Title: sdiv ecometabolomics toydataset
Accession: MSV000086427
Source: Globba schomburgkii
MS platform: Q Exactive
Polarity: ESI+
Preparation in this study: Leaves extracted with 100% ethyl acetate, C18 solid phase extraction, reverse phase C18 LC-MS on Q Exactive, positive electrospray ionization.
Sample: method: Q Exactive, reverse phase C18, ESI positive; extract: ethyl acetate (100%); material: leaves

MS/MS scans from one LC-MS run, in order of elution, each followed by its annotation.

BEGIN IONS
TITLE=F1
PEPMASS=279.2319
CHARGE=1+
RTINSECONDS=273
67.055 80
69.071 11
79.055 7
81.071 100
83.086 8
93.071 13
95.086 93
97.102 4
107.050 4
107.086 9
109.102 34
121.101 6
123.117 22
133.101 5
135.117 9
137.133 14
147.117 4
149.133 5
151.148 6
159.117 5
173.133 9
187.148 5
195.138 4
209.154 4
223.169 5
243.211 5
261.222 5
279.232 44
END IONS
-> Ion formula C18H31O2+; adduct and structure open. Likely class: Fatty Acyls. (p = 1.00).
Assigned peaks: 67.055: C5H7+ | 69.071: C5H9+ | 79.055: C6H7+ | 81.071: C6H9+ | 83.086: C6H11+ | 93.071: C7H9+ | 95.086: C7H11+ | 107.086: C8H11+ | 109.102: C8H13+ | 121.101: C9H13+ | 123.117: C9H15+ | 133.101: C10H13+ | 135.117: C10H15+ | 137.133: C10H17+ | 147.117: C11H15+ | 149.133: C11H17+ | 151.148: C11H19+ | 209.154: C13H21O2+ (loss of C5H10) | 223.169: C14H23O2+ (loss of C4H8) | 243.211: C18H27+ (loss of 2 H2O) | 261.222: C18H29O+ (loss of H2O) | 279.232: precursor

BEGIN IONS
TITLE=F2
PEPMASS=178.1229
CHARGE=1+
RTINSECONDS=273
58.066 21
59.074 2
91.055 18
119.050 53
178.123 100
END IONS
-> Ion formula C11H16NO+; adduct and structure open. (p = 1.00).
Structure candidates for C11H16NO [M]+, most likely first: 34% (3-formylphenyl)methyl-trimethylazanium, C[N+](C)(C)Cc1cccc(C=O)c1 | 27% (2-formylphenyl)methyl-trimethylazanium, C[N+](C)(C)Cc1ccccc1C=O | 16% trimethyl(phenacyl)azanium, C[N+](C)(C)CC(=O)c1ccccc1 | 4% (4-formylphenyl)methyl-trimethylazanium, C[N+](C)(C)Cc1ccc(C=O)cc1 | 19% not listed
Assigned peaks: 58.066: C3H8N+ | 91.055: C7H7+ (loss of C4H9NO) | 119.050: C8H7O+ (loss of C3H9N) | 178.123: precursor

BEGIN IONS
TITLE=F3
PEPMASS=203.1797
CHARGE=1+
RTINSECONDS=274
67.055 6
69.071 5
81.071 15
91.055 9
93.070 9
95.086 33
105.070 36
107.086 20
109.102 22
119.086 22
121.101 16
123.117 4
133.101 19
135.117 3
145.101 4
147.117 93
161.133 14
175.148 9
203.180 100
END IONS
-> Ion formula C15H23+; adduct and structure open. (p = 1.00).
Assigned peaks: 67.055: C5H7+ | 69.071: C5H9+ | 81.071: C6H9+ | 91.055: C7H7+ | 93.070: C7H9+ | 95.086: C7H11+ | 105.070: C8H9+ (loss of C7H14) | 107.086: C8H11+ (loss of C7H12) | 109.102: C8H13+ (loss of C7H10) | 119.086: C9H11+ (loss of C6H12) | 121.101: C9H13+ (loss of C6H10) | 123.117: C9H15+ (loss of C6H8) | 133.101: C10H13+ (loss of C5H10) | 145.101: C11H13+ (loss of C4H10) | 147.117: C11H15+ (loss of C4H8) | 161.133: C12H17+ (loss of C3H6) | 175.148: C13H19+ (loss of C2H4) | 203.180: precursor

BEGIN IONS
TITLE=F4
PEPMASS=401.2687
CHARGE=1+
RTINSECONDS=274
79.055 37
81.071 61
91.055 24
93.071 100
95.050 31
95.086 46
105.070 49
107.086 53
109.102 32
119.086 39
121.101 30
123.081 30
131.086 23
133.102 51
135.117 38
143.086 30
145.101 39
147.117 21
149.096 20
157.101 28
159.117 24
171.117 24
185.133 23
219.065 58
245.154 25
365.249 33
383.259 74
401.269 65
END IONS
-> Ion formula C25H37O4+; adduct and structure open. (p = 0.99).
Assigned peaks: 79.055: C6H7+ | 81.071: C6H9+ | 91.055: C7H7+ | 93.071: C7H9+ | 95.050: C6H7O+ | 95.086: C7H11+ | 105.070: C8H9+ | 107.086: C8H11+ | 109.102: C8H13+ | 119.086: C9H11+ | 121.101: C9H13+ | 123.081: C8H11O+ | 131.086: C10H11+ | 133.102: C10H13+ | 135.117: C10H15+ | 143.086: C11H11+ | 145.101: C11H13+ | 147.117: C11H15+ | 149.096: C10H13O+ | 157.101: C12H13+ | 159.117: C12H15+ | 171.117: C13H15+ | 185.133: C14H17+ | 219.065: C12H11O4+ | 245.154: C16H21O2+ | 365.249: C25H33O2+ (loss of 2 H2O) | 383.259: C25H35O3+ (loss of H2O) | 401.269: precursor

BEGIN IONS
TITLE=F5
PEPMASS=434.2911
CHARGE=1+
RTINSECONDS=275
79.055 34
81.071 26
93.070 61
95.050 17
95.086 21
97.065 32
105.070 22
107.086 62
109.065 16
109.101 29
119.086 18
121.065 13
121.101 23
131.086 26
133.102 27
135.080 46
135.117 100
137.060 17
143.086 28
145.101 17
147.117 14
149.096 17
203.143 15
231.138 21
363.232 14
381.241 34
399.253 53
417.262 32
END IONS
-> C25H40NO5+; most likely C25H36O5 as [M+NH4]+. No structure assigned. (p = 0.99).
Assigned peaks: 79.055: C6H7+ | 81.071: C6H9+ | 93.070: C7H9+ | 95.050: C6H7O+ | 95.086: C7H11+ | 97.065: C6H9O+ | 105.070: C8H9+ | 107.086: C8H11+ | 109.065: C7H9O+ | 109.101: C8H13+ | 119.086: C9H11+ | 121.065: C8H9O+ | 121.101: C9H13+ | 131.086: C10H11+ | 133.102: C10H13+ | 135.080: C9H11O+ | 135.117: C10H15+ | 137.060: C8H9O2+ | 143.086: C11H11+ | 145.101: C11H13+ | 147.117: C11H15+ | 149.096: C10H13O+ | 203.143: C14H19O+ | 231.138: C15H19O2+ | 363.232: C25H31O2+ (loss of H9NO3) | 381.241: C25H33O3+ (loss of 2 H2O + NH3) | 399.253: C25H35O4+ (loss of H2O + NH3) | 417.262: C25H37O5+ (loss of NH3)

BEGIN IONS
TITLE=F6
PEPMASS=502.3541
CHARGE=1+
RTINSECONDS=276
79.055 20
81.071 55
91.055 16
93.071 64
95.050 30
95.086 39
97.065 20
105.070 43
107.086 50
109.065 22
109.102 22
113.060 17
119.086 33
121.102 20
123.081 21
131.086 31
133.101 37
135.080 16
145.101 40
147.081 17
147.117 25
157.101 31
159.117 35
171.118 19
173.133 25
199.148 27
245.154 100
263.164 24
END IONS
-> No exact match. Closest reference: Zizyberanalic acid, C=C(C)C1CCC2(C(=O)O)CCC3(C)C(CCC4C5(C)C(C=O)C(O)C(C)(C)C5CCC43C)C12 ([M+NH4]+ 488.3734), shifted by +13.9793 (+O -H2). (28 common, 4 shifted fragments) That gives C30H44O5 ([M+NH4]+). The scaffold is a hypothesis.
Assigned peaks: 79.055: C6H7+ | 81.071: C6H9+ | 91.055: C7H7+ | 93.071: C7H9+ | 95.050: C6H7O+ | 95.086: C7H11+ | 97.065: C6H9O+ | 105.070: C8H9+ | 107.086: C8H11+ | 109.065: C7H9O+ | 109.102: C8H13+ | 119.086: C9H11+ | 121.102: C9H13+ | 123.081: C8H11O+ | 131.086: C10H11+ | 133.101: C10H13+ | 135.080: C9H11O+ | 145.101: C11H13+ | 147.081: C10H11O+ | 147.117: C11H15+ | 157.101: C12H13+ | 159.117: C12H15+ | 171.118: C13H15+ | 173.133: C13H17+

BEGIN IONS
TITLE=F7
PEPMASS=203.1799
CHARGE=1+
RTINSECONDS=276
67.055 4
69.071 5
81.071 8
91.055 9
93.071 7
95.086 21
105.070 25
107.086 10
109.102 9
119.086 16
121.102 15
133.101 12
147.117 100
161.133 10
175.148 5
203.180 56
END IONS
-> Ion formula C15H23+; adduct and structure open. (p = 1.00).
Assigned peaks: 67.055: C5H7+ | 69.071: C5H9+ | 81.071: C6H9+ | 91.055: C7H7+ | 93.071: C7H9+ | 95.086: C7H11+ | 105.070: C8H9+ (loss of C7H14) | 107.086: C8H11+ (loss of C7H12) | 109.102: C8H13+ (loss of C7H10) | 119.086: C9H11+ (loss of C6H12) | 121.102: C9H13+ (loss of C6H10) | 133.101: C10H13+ (loss of C5H10) | 147.117: C11H15+ (loss of C4H8) | 161.133: C12H17+ (loss of C3H6) | 175.148: C13H19+ (loss of C2H4) | 203.180: precursor

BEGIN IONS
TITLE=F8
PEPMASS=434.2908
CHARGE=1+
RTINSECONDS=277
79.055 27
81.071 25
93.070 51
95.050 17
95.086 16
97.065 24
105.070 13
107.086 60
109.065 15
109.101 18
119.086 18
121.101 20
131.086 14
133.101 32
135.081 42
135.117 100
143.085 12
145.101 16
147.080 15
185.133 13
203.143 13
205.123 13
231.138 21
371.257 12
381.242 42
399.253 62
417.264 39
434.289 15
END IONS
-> Ion formula C25H40NO5+; adduct and structure open. (p = 1.00).
Assigned peaks: 79.055: C6H7+ | 81.071: C6H9+ | 93.070: C7H9+ | 95.050: C6H7O+ | 95.086: C7H11+ | 97.065: C6H9O+ | 105.070: C8H9+ | 107.086: C8H11+ | 109.065: C7H9O+ | 109.101: C8H13+ | 119.086: C9H11+ | 121.101: C9H13+ | 131.086: C10H11+ | 133.101: C10H13+ | 135.081: C9H11O+ | 135.117: C10H15+ | 143.085: C11H11+ | 145.101: C11H13+ | 147.080: C10H11O+ | 185.133: C14H17+ | 203.143: C14H19O+ | 205.123: C13H17O2+ | 231.138: C15H19O2+ | 371.257: C24H35O3+ (loss of CH5NO2) | 381.242: C25H33O3+ (loss of 2 H2O + NH3) | 399.253: C25H35O4+ (loss of H2O + NH3) | 417.264: C25H37O5+ (loss of NH3) | 434.289: precursor

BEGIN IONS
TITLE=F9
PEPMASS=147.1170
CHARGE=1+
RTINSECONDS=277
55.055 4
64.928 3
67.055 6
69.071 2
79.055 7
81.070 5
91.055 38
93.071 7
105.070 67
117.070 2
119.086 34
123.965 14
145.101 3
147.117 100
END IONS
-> Ion formula C11H15+; adduct and structure open. (p = 1.00).
Assigned peaks: 55.055: C4H7+ (loss of C7H8) | 67.055: C5H7+ (loss of C6H8) | 79.055: C6H7+ (loss of C5H8) | 81.070: C6H9+ (loss of C5H6) | 91.055: C7H7+ (loss of C4H8) | 93.071: C7H9+ (loss of C4H6) | 105.070: C8H9+ (loss of C3H6) | 119.086: C9H11+ (loss of C2H4) | 147.117: precursor

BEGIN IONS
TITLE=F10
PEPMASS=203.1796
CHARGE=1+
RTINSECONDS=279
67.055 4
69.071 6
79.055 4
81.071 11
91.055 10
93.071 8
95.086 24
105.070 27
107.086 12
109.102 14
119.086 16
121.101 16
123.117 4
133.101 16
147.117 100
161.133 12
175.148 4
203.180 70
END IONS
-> Ion formula C15H23+; adduct and structure open. (p = 1.00).
Assigned peaks: 67.055: C5H7+ | 69.071: C5H9+ | 81.071: C6H9+ | 91.055: C7H7+ | 93.071: C7H9+ | 95.086: C7H11+ | 105.070: C8H9+ (loss of C7H14) | 107.086: C8H11+ (loss of C7H12) | 109.102: C8H13+ (loss of C7H10) | 119.086: C9H11+ (loss of C6H12) | 121.101: C9H13+ (loss of C6H10) | 133.101: C10H13+ (loss of C5H10) | 147.117: C11H15+ (loss of C4H8) | 161.133: C12H17+ (loss of C3H6) | 175.148: C13H19+ (loss of C2H4) | 203.180: precursor

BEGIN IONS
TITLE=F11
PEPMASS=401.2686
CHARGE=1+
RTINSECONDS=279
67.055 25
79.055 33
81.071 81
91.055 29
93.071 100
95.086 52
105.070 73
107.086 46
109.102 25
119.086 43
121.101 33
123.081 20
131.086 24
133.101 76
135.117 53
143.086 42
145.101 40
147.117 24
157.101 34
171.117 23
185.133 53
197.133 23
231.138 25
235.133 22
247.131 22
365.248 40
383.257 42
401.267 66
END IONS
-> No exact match. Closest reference: 9-acetyl-17-hydroxy-10,14-dimethyl-20-oxahexacyclo[11.9.0.0<2,10>.0<4,9>.0<14, 19>.0<19,21>]docosane, CC(=O)C12CCCCC1CC1C3CC4OC45CC(O)CCC5(C)C3CCC12C ([M+H-H2O]+ 369.2788), shifted by +31.9898 (+O2). 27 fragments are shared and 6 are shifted. Ion formula C25H37O4+. Probably two more oxygens; the site is not known. The formula is firmer than the structure.
Assigned peaks: 67.055: C5H7+ | 79.055: C6H7+ | 81.071: C6H9+ | 91.055: C7H7+ | 93.071: C7H9+ | 95.086: C7H11+ | 105.070: C8H9+ | 107.086: C8H11+ | 109.102: C8H13+ | 119.086: C9H11+ | 121.101: C9H13+ | 131.086: C10H11+ | 133.101: C10H13+ | 135.117: C10H15+ | 143.086: C11H11+ | 145.101: C11H13+ | 147.117: C11H15+ | 157.101: C12H13+ | 171.117: C13H15+ | 185.133: C14H17+ | 197.133: C15H17+ | 231.138: C15H19O2+ | 235.133: C14H19O3+ | 365.248: C25H33O2+ (loss of 2 H2O) | 383.257: C25H35O3+ (loss of H2O) | 401.267: precursor

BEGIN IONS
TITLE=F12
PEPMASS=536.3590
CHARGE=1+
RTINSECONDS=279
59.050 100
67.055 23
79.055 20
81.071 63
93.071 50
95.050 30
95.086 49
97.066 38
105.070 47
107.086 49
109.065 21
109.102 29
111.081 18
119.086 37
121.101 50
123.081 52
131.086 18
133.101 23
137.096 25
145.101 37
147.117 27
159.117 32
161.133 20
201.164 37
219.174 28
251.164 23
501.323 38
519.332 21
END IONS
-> C30H50NO7+; most likely C30H46O7 as [M+NH4]+. No structure assigned. (p = 0.94).
Assigned peaks: 59.050: C3H7O+ | 67.055: C5H7+ | 79.055: C6H7+ | 81.071: C6H9+ | 93.071: C7H9+ | 95.050: C6H7O+ | 95.086: C7H11+ | 97.066: C6H9O+ | 105.070: C8H9+ | 107.086: C8H11+ | 109.065: C7H9O+ | 109.102: C8H13+ | 111.081: C7H11O+ | 119.086: C9H11+ | 121.101: C9H13+ | 123.081: C8H11O+ | 131.086: C10H11+ | 133.101: C10H13+ | 137.096: C9H13O+ | 145.101: C11H13+ | 147.117: C11H15+ | 159.117: C12H15+ | 161.133: C12H17+ | 201.164: C15H21+ | 219.174: C15H23O+ | 251.164: C15H23O3+ | 501.323: C30H45O6+ (loss of H2O + NH3) | 519.332: C30H47O7+ (loss of NH3)

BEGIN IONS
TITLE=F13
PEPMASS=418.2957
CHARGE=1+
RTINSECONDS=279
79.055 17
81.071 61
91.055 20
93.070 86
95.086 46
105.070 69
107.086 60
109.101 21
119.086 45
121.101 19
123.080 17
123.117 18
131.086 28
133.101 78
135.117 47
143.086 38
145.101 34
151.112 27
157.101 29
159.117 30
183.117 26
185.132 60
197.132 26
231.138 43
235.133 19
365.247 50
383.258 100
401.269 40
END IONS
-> Ion formula C25H40NO4+; adduct and structure open. (p = 1.00).
Assigned peaks: 79.055: C6H7+ | 81.071: C6H9+ | 91.055: C7H7+ | 93.070: C7H9+ | 95.086: C7H11+ | 105.070: C8H9+ | 107.086: C8H11+ | 109.101: C8H13+ | 119.086: C9H11+ | 121.101: C9H13+ | 123.080: C8H11O+ | 123.117: C9H15+ | 131.086: C10H11+ | 133.101: C10H13+ | 135.117: C10H15+ | 143.086: C11H11+ | 145.101: C11H13+ | 151.112: C10H15O+ | 157.101: C12H13+ | 159.117: C12H15+ | 183.117: C14H15+ | 185.132: C14H17+ | 197.132: C15H17+ | 231.138: C15H19O2+ | 235.133: C14H19O3+ | 365.247: C25H33O2+ (loss of 2 H2O + NH3) | 383.258: C25H35O3+ (loss of H2O + NH3) | 401.269: C25H37O4+ (loss of NH3)

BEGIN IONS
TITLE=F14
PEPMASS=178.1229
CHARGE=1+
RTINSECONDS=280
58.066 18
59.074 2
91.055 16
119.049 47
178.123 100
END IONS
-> Ion formula C11H16NO+; adduct and structure open. (p = 1.00).
Structure candidates for C11H16NO [M]+, most likely first: 34% (3-formylphenyl)methyl-trimethylazanium, C[N+](C)(C)Cc1cccc(C=O)c1 | 27% (2-formylphenyl)methyl-trimethylazanium, C[N+](C)(C)Cc1ccccc1C=O | 16% trimethyl(phenacyl)azanium, C[N+](C)(C)CC(=O)c1ccccc1 | 4% (4-formylphenyl)methyl-trimethylazanium, C[N+](C)(C)Cc1ccc(C=O)cc1 | 19% not listed
Assigned peaks: 58.066: C3H8N+ | 91.055: C7H7+ (loss of C4H9NO) | 119.049: C8H7O+ (loss of C3H9N) | 178.123: precursor

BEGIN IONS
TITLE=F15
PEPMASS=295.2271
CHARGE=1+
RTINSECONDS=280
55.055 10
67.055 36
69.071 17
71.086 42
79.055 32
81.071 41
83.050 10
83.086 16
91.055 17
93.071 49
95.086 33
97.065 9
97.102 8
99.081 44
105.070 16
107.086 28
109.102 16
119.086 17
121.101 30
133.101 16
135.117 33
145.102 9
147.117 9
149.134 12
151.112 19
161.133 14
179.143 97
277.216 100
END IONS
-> C18H31O3+; most likely C18H30O3 as [M+H]+. No structure assigned. (p = 0.92).
Assigned peaks: 55.055: C4H7+ | 67.055: C5H7+ | 69.071: C5H9+ | 71.086: C5H11+ | 79.055: C6H7+ | 81.071: C6H9+ | 83.050: C5H7O+ | 83.086: C6H11+ | 91.055: C7H7+ | 93.071: C7H9+ | 95.086: C7H11+ | 97.065: C6H9O+ | 97.102: C7H13+ | 99.081: C6H11O+ | 105.070: C8H9+ | 107.086: C8H11+ | 109.102: C8H13+ | 119.086: C9H11+ | 121.101: C9H13+ | 133.101: C10H13+ | 135.117: C10H15+ | 145.102: C11H13+ | 147.117: C11H15+ | 149.134: C11H17+ | 151.112: C10H15O+ | 161.133: C12H17+ | 179.143: C12H19O+ | 277.216: C18H29O2+ (loss of H2O)

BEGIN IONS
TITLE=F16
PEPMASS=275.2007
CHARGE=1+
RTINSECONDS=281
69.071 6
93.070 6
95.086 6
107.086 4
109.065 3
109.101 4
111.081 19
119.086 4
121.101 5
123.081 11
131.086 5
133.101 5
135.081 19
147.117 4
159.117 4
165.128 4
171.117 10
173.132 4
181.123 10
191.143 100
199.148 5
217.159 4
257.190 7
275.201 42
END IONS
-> Ion formula C18H27O2+; adduct and structure open. (p = 1.00).
Assigned peaks: 69.071: C5H9+ | 93.070: C7H9+ | 95.086: C7H11+ | 111.081: C7H11O+ | 121.101: C9H13+ | 123.081: C8H11O+ | 131.086: C10H11+ | 133.101: C10H13+ | 135.081: C9H11O+ | 147.117: C11H15+ | 159.117: C12H15+ | 171.117: C13H15+ | 173.132: C13H17+ | 181.123: C11H17O2+ (loss of C7H10) | 191.143: C13H19O+ (loss of C5H8O) | 199.148: C15H19+ (loss of C3H8O2) | 217.159: C15H21O+ (loss of C3H6O) | 257.190: C18H25O+ (loss of H2O) | 275.201: precursor

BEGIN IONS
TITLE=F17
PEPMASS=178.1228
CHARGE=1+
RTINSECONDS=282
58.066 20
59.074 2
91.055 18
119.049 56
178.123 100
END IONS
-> Ion formula C11H16NO+; adduct and structure open. (p = 1.00).
Structure candidates for C11H16NO [M]+, most likely first: 34% (3-formylphenyl)methyl-trimethylazanium, C[N+](C)(C)Cc1cccc(C=O)c1 | 27% (2-formylphenyl)methyl-trimethylazanium, C[N+](C)(C)Cc1ccccc1C=O | 16% trimethyl(phenacyl)azanium, C[N+](C)(C)CC(=O)c1ccccc1 | 4% (4-formylphenyl)methyl-trimethylazanium, C[N+](C)(C)Cc1ccc(C=O)cc1 | 19% not listed
Assigned peaks: 58.066: C3H8N+ | 91.055: C7H7+ (loss of C4H9NO) | 119.049: C8H7O+ (loss of C3H9N) | 178.123: precursor

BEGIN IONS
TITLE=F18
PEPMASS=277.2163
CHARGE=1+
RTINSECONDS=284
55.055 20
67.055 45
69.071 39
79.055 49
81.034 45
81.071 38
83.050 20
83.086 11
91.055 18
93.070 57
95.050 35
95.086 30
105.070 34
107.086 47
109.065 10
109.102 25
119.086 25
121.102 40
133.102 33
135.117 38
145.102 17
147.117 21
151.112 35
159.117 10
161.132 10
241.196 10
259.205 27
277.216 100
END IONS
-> Ion formula C18H29O2+; adduct and structure open. (p = 1.00).
Assigned peaks: 55.055: C4H7+ | 67.055: C5H7+ | 69.071: C5H9+ | 79.055: C6H7+ | 81.034: C5H5O+ | 81.071: C6H9+ | 83.050: C5H7O+ | 83.086: C6H11+ | 91.055: C7H7+ | 93.070: C7H9+ | 95.050: C6H7O+ | 95.086: C7H11+ | 105.070: C8H9+ | 107.086: C8H11+ | 109.065: C7H9O+ | 109.102: C8H13+ | 119.086: C9H11+ | 121.102: C9H13+ | 133.102: C10H13+ | 135.117: C10H15+ | 145.102: C11H13+ | 147.117: C11H15+ | 151.112: C10H15O+ | 159.117: C12H15+ | 161.132: C12H17+ | 241.196: C18H25+ (loss of 2 H2O) | 259.205: C18H27O+ (loss of H2O) | 277.216: precursor

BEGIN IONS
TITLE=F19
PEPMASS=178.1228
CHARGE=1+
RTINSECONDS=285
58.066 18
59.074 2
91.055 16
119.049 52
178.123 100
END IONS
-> Ion formula C11H16NO+; adduct and structure open. (p = 1.00).
Structure candidates for C11H16NO [M]+, most likely first: 34% (3-formylphenyl)methyl-trimethylazanium, C[N+](C)(C)Cc1cccc(C=O)c1 | 27% (2-formylphenyl)methyl-trimethylazanium, C[N+](C)(C)Cc1ccccc1C=O | 16% trimethyl(phenacyl)azanium, C[N+](C)(C)CC(=O)c1ccccc1 | 4% (4-formylphenyl)methyl-trimethylazanium, C[N+](C)(C)Cc1ccc(C=O)cc1 | 19% not listed
Assigned peaks: 58.066: C3H8N+ | 91.055: C7H7+ (loss of C4H9NO) | 119.049: C8H7O+ (loss of C3H9N) | 178.123: precursor

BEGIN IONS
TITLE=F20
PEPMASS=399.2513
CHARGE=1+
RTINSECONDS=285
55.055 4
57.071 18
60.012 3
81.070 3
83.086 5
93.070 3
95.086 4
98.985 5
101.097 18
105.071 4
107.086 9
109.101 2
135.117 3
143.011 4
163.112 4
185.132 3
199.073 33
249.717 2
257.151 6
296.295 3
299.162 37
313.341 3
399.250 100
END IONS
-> Best structure, with high confidence: Tri(butoxyethyl)phosphate, CCCCOCCOP(=O)(OCCOCCCC)OCCOCCCC (C18H39O7P, [M+H]+). (p = 0.92).
Structure candidates for C18H39O7P [M+H]+, most likely first: 92% Tri(butoxyethyl)phosphate, CCCCOCCOP(=O)(OCCOCCCC)OCCOCCCC | 8% not listed
Assigned peaks: 55.055: C4H7+ | 57.071: C4H9+ from *CCCC | 81.070: C6H9+ | 83.086: C6H11+ | 93.070: C7H9+ | 95.086: C7H11+ | 98.985: H4O4P+ | 101.097: C6H13O+ from *CCOCCCC | 105.071: C8H9+ | 107.086: C8H11+ | 109.101: C8H13+ | 135.117: C10H15+ | 143.011: C2H8O5P+ | 163.112: C11H15O+ | 185.132: C14H17+ | 199.073: C6H16O5P+ | 257.151: C10H26O5P+ | 299.162: C12H28O6P+ from *OP(=O)(OCCOCCCC)OCCOCCCC | 399.250: precursor

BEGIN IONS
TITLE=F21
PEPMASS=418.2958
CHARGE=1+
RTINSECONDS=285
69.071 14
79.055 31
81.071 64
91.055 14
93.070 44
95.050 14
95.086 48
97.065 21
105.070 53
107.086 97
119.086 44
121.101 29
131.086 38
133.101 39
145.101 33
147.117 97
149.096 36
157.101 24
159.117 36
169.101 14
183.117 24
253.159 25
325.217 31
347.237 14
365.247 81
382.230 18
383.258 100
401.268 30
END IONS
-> Ion formula C25H40NO4+; adduct and structure open. (p = 1.00).
Assigned peaks: 69.071: C5H9+ | 79.055: C6H7+ | 81.071: C6H9+ | 91.055: C7H7+ | 93.070: C7H9+ | 95.050: C6H7O+ | 95.086: C7H11+ | 97.065: C6H9O+ | 105.070: C8H9+ | 107.086: C8H11+ | 119.086: C9H11+ | 121.101: C9H13+ | 131.086: C10H11+ | 133.101: C10H13+ | 145.101: C11H13+ | 147.117: C11H15+ | 149.096: C10H13O+ | 157.101: C12H13+ | 159.117: C12H15+ | 169.101: C13H13+ | 183.117: C14H15+ | 325.217: C22H29O2+ (loss of C3H11NO2) | 347.237: C25H31O+ (loss of H9NO3) | 365.247: C25H33O2+ (loss of 2 H2O + NH3) | 383.258: C25H35O3+ (loss of H2O + NH3) | 401.268: C25H37O4+ (loss of NH3)

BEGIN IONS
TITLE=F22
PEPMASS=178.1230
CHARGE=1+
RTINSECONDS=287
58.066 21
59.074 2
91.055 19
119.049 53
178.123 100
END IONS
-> Ion formula C11H16NO+; adduct and structure open. (p = 1.00).
Structure candidates for C11H16NO [M]+, most likely first: 34% (3-formylphenyl)methyl-trimethylazanium, C[N+](C)(C)Cc1cccc(C=O)c1 | 27% (2-formylphenyl)methyl-trimethylazanium, C[N+](C)(C)Cc1ccccc1C=O | 16% trimethyl(phenacyl)azanium, C[N+](C)(C)CC(=O)c1ccccc1 | 4% (4-formylphenyl)methyl-trimethylazanium, C[N+](C)(C)Cc1ccc(C=O)cc1 | 19% not listed
Assigned peaks: 58.066: C3H8N+ | 91.055: C7H7+ (loss of C4H9NO) | 119.049: C8H7O+ (loss of C3H9N) | 178.123: precursor
